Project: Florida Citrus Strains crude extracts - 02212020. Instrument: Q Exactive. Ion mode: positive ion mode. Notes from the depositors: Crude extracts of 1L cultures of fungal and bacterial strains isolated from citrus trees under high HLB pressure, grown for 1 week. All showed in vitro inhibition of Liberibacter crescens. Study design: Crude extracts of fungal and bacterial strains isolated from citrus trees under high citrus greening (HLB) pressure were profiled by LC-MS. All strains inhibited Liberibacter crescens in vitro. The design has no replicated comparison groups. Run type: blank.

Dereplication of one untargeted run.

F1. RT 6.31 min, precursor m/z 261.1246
strong (>30%): 261.1246 [precursor] 136.0763 [C8H10NO+ tyrosine immonium]
medium (5-30%): 233.1292 [C13H17N2O2+] 155.0820 [C7H11N2O2+ from *C1N=C(O)C2CCCN2C1=O] 154.0742 147.0448 [C9H7O2+] 107.0499 [C7H7O+ hydroxybenzyl] 98.0609 [C5H8NO+]
weak (<5%): 188.1079 [C12H14NO+] 119.0499 [C8H7O+] 113.0717 [C5H9N2O+] 91.0550
-> cyclo(tyrosyl-prolyl), C14H16N2O3, [M+H]+, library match (level 2). SMILES O=C1C(Cc2ccc(O)cc2)N=C(O)C2CCCN12 Stereochemistry is not determined.

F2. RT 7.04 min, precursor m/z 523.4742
strong (>30%): 523.4739 [precursor] 95.0864 [C7H11+] 81.0708 [C6H9+]
medium (5-30%): 172.1425 171.1392 [C10H19O2+] 154.1314 153.1282 [C10H17O+] 137.1332 [C10H17+] 123.1176 [C9H15+] 111.1177 [C8H15+] 109.1021 [C8H13+] 97.1021 [C7H13+] 85.1022 [C6H13+] 83.0864 [C6H11+]
-> Best ion formula, uncertain: C33H63O4+.

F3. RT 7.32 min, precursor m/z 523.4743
strong (>30%): 523.4743 [precursor] 95.0865 [C7H11+] 81.0708 [C6H9+]
medium (5-30%): 171.1389 [C10H19O2+] 153.1282 [C10H17O+] 151.1491 [C11H19+] 137.1336 [C10H17+] 135.1179 [C10H15+] 123.1177 [C9H15+] 111.1175 [C8H15+] 109.1022 [C8H13+] 97.1021 [C7H13+] 85.1022 [C6H13+] 83.0865 [C6H11+]
-> Best ion formula, uncertain: C33H63O4+.

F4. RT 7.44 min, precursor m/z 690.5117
strong (>30%): 575.5051 549.4904 [C35H65O4+] 81.0709 [C6H9+]
medium (5-30%): 133.0867 123.1182 [C9H15+] 121.1021 [C9H13+] 117.0925 [C6H13O2+] 109.1023 [C8H13+] 97.1023 [C7H13+] 95.0865 [C7H11+] 89.0607 87.0453 [C4H7O2+] 85.1020 [C6H13+] 83.0868 [C6H11+]
-> Level 3: PE 32:1 | C37H72NO8P | [M+H]+. Only the total of carbons and double bonds is known.

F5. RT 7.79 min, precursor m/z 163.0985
strong (>30%): 163.0984 [precursor] 122.0720 [C6H8N3+]
medium (5-30%): 146.0716 [C8H8N3+] 140.0824 136.0876 [C7H10N3+] 123.0799 [C6H9N3+•] 121.0767 [C7H9N2+] 97.0769 [C5H9N2+] 95.0613 [C5H7N2+] 82.0535 81.0457 [C4H5N2+]
weak (<5%): 120.0563 [C6H6N3+] 110.0722 [C5H8N3+] 105.0345
-> Composition C8H11N4+; not identified further.

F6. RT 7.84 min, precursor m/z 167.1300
strong (>30%): 167.1302 [precursor] 150.1032 [C8H12N3+] 125.0829 [C5H9N4+]
medium (5-30%): 126.1032 [C6H12N3+] 124.0876 [C6H10N3+] 112.0877 [C5H10N3+] 111.0924 [C6H11N2+] 110.0846 109.0768 [C6H9N2+] 85.0770 [C4H9N2+] 83.0613 [C4H7N2+] 82.0661 [C5H8N+]
weak (<5%): 98.0722 [C4H8N3+] 84.0816 [C5H10N+]
-> Likely formula C8H14N4 ([M+H]+, ion C8H15N4+).

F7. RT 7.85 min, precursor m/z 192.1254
strong (>30%): 192.1252 [precursor] 151.0984 [C7H11N4+] 110.0721 [C5H8N3+]
medium (5-30%): 175.0986 [C9H11N4+] 165.1142 [C8H13N4+] 152.1061 [C7H12N4+•] 150.1033 [C8H12N3+] 149.0827 [C7H9N4+] 134.0718 [C7H8N3+] 124.0876 [C6H10N3+] 112.0877 [C5H10N3+] 111.0800 109.0769 [C6H9N2+] 83.0612 [C4H7N2+]
-> Composition C9H14N5+; not identified further.

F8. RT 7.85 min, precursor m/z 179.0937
strong (>30%): 137.0828 [C6H9N4+]
medium (5-30%): 179.0940 [precursor] 162.1031 138.1031 138.0669 [C6H8N3O+] 136.0876 [C7H10N3+] 121.0767 [C7H9N2+] 120.0565 [C6H6N3+] 111.0924 [C6H11N2+] 110.0721 [C5H8N3+] 109.0769 [C6H9N2+] 97.0770 [C5H9N2+] 96.0566 [C4H6N3+] 95.0613 [C5H7N2+]
-> Composition C8H11N4O+; not identified further.

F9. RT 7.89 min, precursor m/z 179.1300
strong (>30%): 179.1299 [precursor] 137.0828 [C6H9N4+]
medium (5-30%): 162.1030 [C9H12N3+] 138.1031 [C7H12N3+] 138.0669 136.0875 [C7H10N3+] 121.0767 [C7H9N2+] 120.0563 [C6H6N3+] 111.0924 [C6H11N2+] 110.0721 [C5H8N3+] 109.0768 [C6H9N2+] 97.0769 [C5H9N2+] 96.0565 [C4H6N3+] 95.0612 [C5H7N2+]
-> Composition C9H15N4+; not identified further.

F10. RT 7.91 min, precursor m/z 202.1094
strong (>30%): 202.1096 [precursor] 161.0829 [C8H9N4+]
medium (5-30%): 179.0935 175.0987 [C9H11N4+] 162.0907 [C8H10N4+•] 134.0720 [C7H8N3+] 121.0642 120.0564 [C6H6N3+] 93.0456 [C5H5N2+] 79.0300 [C4H3N2+]
weak (<5%): 185.0835 160.0871 136.0872 122.0719
-> Composition C10H12N5+; not identified further.

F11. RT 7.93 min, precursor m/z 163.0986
strong (>30%): 163.0985 [precursor] 136.0876 [C7H10N3+] 122.0721 [C6H8N3+]
medium (5-30%): 146.0719 [C8H8N3+] 140.0825 123.0798 [C6H9N3+•] 121.0768 [C7H9N2+] 120.0564 [C6H6N3+] 97.0770 [C5H9N2+] 95.0613 [C5H7N2+] 82.0535 81.0457 [C4H5N2+]
weak (<5%): 110.0722 [C5H8N3+] 105.0455
-> Composition C8H11N4+; not identified further.

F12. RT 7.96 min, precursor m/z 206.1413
strong (>30%): 206.1410 [precursor] 191.1437 189.1143 [C10H13N4+] 165.1143 [C8H13N4+] 164.0939 [C7H10N5+] 163.0984 [C8H11N4+] 148.0876 [C8H10N3+] 112.0877 [C5H10N3+]
medium (5-30%): 124.0876 [C6H10N3+] 123.0923 [C7H11N2+] 122.0721 [C6H8N3+] 110.0722 [C5H8N3+] 109.0769 [C6H9N2+] 95.0613 [C5H7N2+]
-> Composition C10H16N5+; not identified further.

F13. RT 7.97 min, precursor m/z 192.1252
strong (>30%): 192.1251 [precursor] 175.0985 [C9H11N4+] 151.0985 [C7H11N4+] 110.0721 [C5H8N3+]
medium (5-30%): 165.1141 [C8H13N4+] 152.1062 [C7H12N4+•] 150.1033 [C8H12N3+] 149.0827 [C7H9N4+] 134.0719 [C7H8N3+] 124.0875 [C6H10N3+] 112.0877 [C5H10N3+] 111.0799 109.0769 [C6H9N2+] 108.0564 [C5H6N3+]
-> Composition C9H14N5+; not identified further.

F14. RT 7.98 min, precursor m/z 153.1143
strong (>30%): 153.1141 [precursor] 136.0875 [C7H10N3+] 112.0877 [C5H10N3+] 111.0801 110.0721 [C5H8N3+]
medium (5-30%): 126.1032 [C6H12N3+] 111.0923 [C6H11N2+] 109.0769 [C6H9N2+] 95.0613 [C5H7N2+] 85.0770 [C4H9N2+]
weak (<5%): 135.1175 97.0769 84.0566 83.0614
-> Composition C7H13N4+; not identified further.

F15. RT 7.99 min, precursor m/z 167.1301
strong (>30%): 125.0829 [C5H9N4+]
medium (5-30%): 167.1299 [precursor] 150.1032 [C8H12N3+] 126.1032 [C6H12N3+] 124.0877 [C6H10N3+] 111.0924 [C6H11N2+] 109.0768 [C6H9N2+]
weak (<5%): 112.0878 110.0847 98.0721 97.0769 85.0770 84.0817 83.0613
-> Likely formula C8H14N4 ([M+H]+, ion C8H15N4+).

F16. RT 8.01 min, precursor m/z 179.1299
strong (>30%): 179.1299 [precursor] 137.0828 [C6H9N4+]
medium (5-30%): 162.1032 [C9H12N3+] 138.1031 [C7H12N3+] 138.0670 136.0876 [C7H10N3+] 124.0877 [C6H10N3+] 121.0767 [C7H9N2+] 120.0564 [C6H6N3+] 111.0925 [C6H11N2+] 110.0721 [C5H8N3+] 109.0769 [C6H9N2+] 97.0769 [C5H9N2+] 95.0613 [C5H7N2+]
-> Composition C9H15N4+; not identified further.

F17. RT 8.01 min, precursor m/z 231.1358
strong (>30%): 231.1368 [precursor] 190.1091 [C9H12N5+] 149.0827 [C7H9N4+] 148.0872 [C8H10N3+]
medium (5-30%): 214.1095 [C11H12N5+] 203.1187 [C10H13N5+•] 191.1175 [C9H13N5+•] 189.1145 [C10H13N4+] 188.0939 [C9H10N5+] 163.0985 [C8H11N4+] 151.0983 [C7H11N4+] 122.0720 [C6H8N3+] 112.0877 [C5H10N3+] 110.0721 [C5H8N3+]
-> Composition C11H15N6+; not identified further. This ion alone may not settle the call.

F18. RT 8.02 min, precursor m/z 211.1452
strong (>30%): 211.1449 [precursor] 86.0974 [C5H12N+]
medium (5-30%): 183.1501 [C10H19N2O+] 165.1143 138.1285 [C9H16N+] 124.0876 110.0720 98.0610 [C5H8NO+]
weak (<5%): 155.1549 [C9H19N2+] 136.0875 122.0719 114.0923 [C6H12NO+] 112.0879 97.0770 [C5H9N2+]
-> Composition C11H19N2O2+; not identified further. Likely class: Carboxylic acids and derivatives.
Chance of each structure for C11H18N2O2 [M+H]+: Cyclo(proline-leucine), CC(C)CC1NC(=O)C2CCCN2C1=O: 0.07; CCCCC1NC(=O)C2CCCN2C1=O: 0.05; other: 0.88

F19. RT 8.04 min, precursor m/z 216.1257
strong (>30%): 216.1248 [precursor] 175.0985 [C9H11N4+] 134.0720 [C7H8N3+]
medium (5-30%): 189.1144 [C10H13N4+] 176.1061 [C9H12N4+•] 173.0827 [C9H9N4+] 163.0984 [C8H11N4+] 148.0877 [C8H10N3+] 136.0874 [C7H10N3+] 122.0720 [C6H8N3+] 107.0615 [C6H7N2+] 97.0770 [C5H9N2+] 95.0612 [C5H7N2+] 93.0454 [C5H5N2+]
-> Composition C11H14N5+; not identified further.

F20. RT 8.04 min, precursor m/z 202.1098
strong (>30%): 202.1095 [precursor] 161.0829 [C8H9N4+]
medium (5-30%): 179.0934 175.0986 [C9H11N4+] 162.0906 [C8H10N4+•] 134.0720 [C7H8N3+] 121.0643 120.0564 [C6H6N3+] 93.0457 [C5H5N2+]
weak (<5%): 160.0874 122.0720 107.0612 95.0611 79.0300 [C4H3N2+]
-> Composition C10H12N5+; not identified further.

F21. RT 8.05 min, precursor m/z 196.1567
strong (>30%): 196.1571 [precursor] 179.1298 [C9H15N4+] 155.1296 [C7H15N4+] 153.1138 [C7H13N4+] 138.1031 [C7H12N3+] 114.1034 [C5H12N3+] 113.1079 [C6H13N2+] 112.0879 [C5H10N3+] 111.0925 [C6H11N2+] 109.0770 [C6H9N2+] 97.0770 [C5H9N2+] 85.0769 [C4H9N2+]
medium (5-30%): 150.1032 [C8H12N3+] 110.0721 [C5H8N3+]
-> Composition C9H18N5+; not identified further.

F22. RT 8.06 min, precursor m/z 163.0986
strong (>30%): 163.0985 [precursor] 136.0875 [C7H10N3+] 122.0720 [C6H8N3+]
medium (5-30%): 146.0718 [C8H8N3+] 140.0824 123.0798 [C6H9N3+•] 121.0767 [C7H9N2+] 97.0769 [C5H9N2+] 95.0612 [C5H7N2+] 82.0535 81.0457 [C4H5N2+]
weak (<5%): 120.0564 [C6H6N3+] 110.0721 [C5H8N3+] 83.0613
-> Composition C8H11N4+; not identified further.

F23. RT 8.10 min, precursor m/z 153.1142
strong (>30%): 153.1140 [precursor] 136.0875 [C7H10N3+] 112.0877 [C5H10N3+] 110.0721 [C5H8N3+]
medium (5-30%): 126.1032 [C6H12N3+] 111.0923 [C6H11N2+] 111.0801 109.0768 [C6H9N2+] 95.0612 [C5H7N2+] 85.0769 [C4H9N2+]
weak (<5%): 135.1173 97.0769 84.0565 83.0613
-> Composition C7H13N4+; not identified further.

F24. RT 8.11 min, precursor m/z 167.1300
strong (>30%): 167.1298 [precursor] 125.0828 [C5H9N4+]
medium (5-30%): 150.1032 [C8H12N3+] 126.1032 [C6H12N3+] 124.0876 [C6H10N3+] 111.0924 [C6H11N2+] 109.0768 [C6H9N2+] 85.0770 [C4H9N2+] 83.0613 [C4H7N2+]
weak (<5%): 112.0877 [C5H10N3+] 110.0846 97.0769 [C5H9N2+] 84.0817 [C5H10N+] 82.0661 [C5H8N+]
-> Likely formula C8H14N4 ([M+H]+, ion C8H15N4+).

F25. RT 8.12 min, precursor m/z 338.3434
strong (>30%): 338.3430 [precursor] 321.3167 [C22H41O+] 303.3055 [C22H39+] 135.1174 [C10H15+] 109.1019 [C8H13+] 97.1021 [C7H13+] 95.0864 [C7H11+] 83.0864 [C6H11+] 81.0708 [C6H9+]
medium (5-30%): 149.1332 [C11H17+] 121.1020 [C9H13+] 114.0921 [C6H12NO+] 111.1177 [C8H15+] 107.0865 [C8H11+]
-> Composition C22H44NO+; not identified further. Likely class: Fatty Acyls.

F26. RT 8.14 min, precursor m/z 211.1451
strong (>30%): 211.1447 [precursor] 86.0974 [C5H12N+]
medium (5-30%): 183.1501 [C10H19N2O+] 165.1143 138.1285 [C9H16N+] 124.0877 98.0610 [C5H8NO+]
weak (<5%): 136.0878 122.0719 114.0922 [C6H12NO+] 112.0878 110.0719 97.0769 [C5H9N2+] 83.0614 [C4H7N2+]
-> Composition C11H19N2O2+; not identified further. Likely class: Carboxylic acids and derivatives.
Chance of each structure for C11H18N2O2 [M+H]+: Cyclo(proline-leucine), CC(C)CC1NC(=O)C2CCCN2C1=O: 0.07; CCCCC1NC(=O)C2CCCN2C1=O: 0.04; other: 0.89

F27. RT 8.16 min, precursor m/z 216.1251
strong (>30%): 216.1248 [precursor] 175.0986 [C9H11N4+] 134.0719 [C7H8N3+]
medium (5-30%): 199.0994 [C11H11N4+] 189.1145 [C10H13N4+] 176.1065 [C9H12N4+•] 173.0834 [C9H9N4+] 148.0874 [C8H10N3+] 136.0871 [C7H10N3+] 122.0717 [C6H8N3+] 109.0767 [C6H9N2+] 107.0613 [C6H7N2+] 97.0768 [C5H9N2+] 95.0614 [C5H7N2+]
-> Composition C11H14N5+; not identified further.

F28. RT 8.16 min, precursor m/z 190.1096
strong (>30%): 190.1094 [precursor] 149.0828 [C7H9N4+]
medium (5-30%): 173.0829 [C9H9N4+] 163.0984 [C8H11N4+] 150.0906 [C7H10N4+•] 148.0871 [C8H10N3+] 124.0877 [C6H10N3+] 122.0720 [C6H8N3+] 111.0800 110.0722 [C5H8N3+] 108.0565 [C5H6N3+] 107.0612 [C6H7N2+] 81.0457 [C4H5N2+] 80.0505 [C5H6N+]
-> Composition C9H12N5+; not identified further.

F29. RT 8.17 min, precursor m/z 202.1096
strong (>30%): 202.1096 [precursor] 161.0829 [C8H9N4+]
medium (5-30%): 179.0934 175.0985 [C9H11N4+] 162.0906 [C8H10N4+•] 134.0720 [C7H8N3+] 121.0643 120.0564 [C6H6N3+] 93.0456 [C5H5N2+] 79.0300 [C4H3N2+]
weak (<5%): 160.0876 [C9H10N3+] 136.0874 119.0612 81.0456
-> Composition C10H12N5+; not identified further.

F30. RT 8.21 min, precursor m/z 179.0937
strong (>30%): 137.0828 [C6H9N4+]
medium (5-30%): 179.0938 [precursor] 162.1032 138.1031 138.0669 [C6H8N3O+] 136.0875 [C7H10N3+] 121.0767 [C7H9N2+] 120.0564 [C6H6N3+] 111.0924 [C6H11N2+] 110.0721 [C5H8N3+] 109.0768 [C6H9N2+] 97.0769 [C5H9N2+] 95.0612 [C5H7N2+] 83.0613 [C4H7N2+]
-> Composition C8H11N4O+; not identified further.
